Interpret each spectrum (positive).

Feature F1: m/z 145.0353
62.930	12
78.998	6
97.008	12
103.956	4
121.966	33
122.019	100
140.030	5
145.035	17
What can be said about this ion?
Unassigned. RT = 5.5 min

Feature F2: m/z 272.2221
55.055	9	C4H7+
57.071	26	C4H9+
58.066	31	C3H8N+
67.055	8	C5H7+
69.070	17	C5H9+
79.055	8	C6H7+
95.086	22	C7H11+
100.076	18	C5H10NO+
104.071	17	C4H10NO2+
121.101	15	C9H13+
230.892	21
248.902	17
254.211	100	C15H28NO2+ loss of H2O
254.248	39
What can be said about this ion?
Composition C15H30NO3+; not identified further. Estimated probability 0.99. RT = 5.6 min

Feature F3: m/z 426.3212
81.070	4	C6H9+
107.086	9	C8H11+
119.086	9	C9H11+
133.101	8	C10H13+
145.101	10	C11H13+
159.116	7
171.116	4	C13H15+
199.148	5	C15H19+
213.164	11	C16H21+
355.262	100	C24H35O2+ loss of H9NO3
373.273	48	C24H37O3+ loss of 2 H2O + NH3
Best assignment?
cholic acid, C24H40O5, [M+NH4]+, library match (level 2). SMILES CC(CCC(=O)O)C1CCC2C3C(O)CC4CC(O)CCC4(C)C3CC(O)C12C. RT = 5.5 min

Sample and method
MS platform: Q Exactive
Study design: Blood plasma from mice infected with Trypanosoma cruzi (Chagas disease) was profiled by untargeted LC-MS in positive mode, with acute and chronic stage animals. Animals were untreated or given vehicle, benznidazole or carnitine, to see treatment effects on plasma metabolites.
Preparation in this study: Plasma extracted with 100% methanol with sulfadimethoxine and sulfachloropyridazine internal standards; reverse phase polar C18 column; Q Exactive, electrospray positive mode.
Run type: pooled QC
Method: polar C18, positive mode, Q Exactive
Study: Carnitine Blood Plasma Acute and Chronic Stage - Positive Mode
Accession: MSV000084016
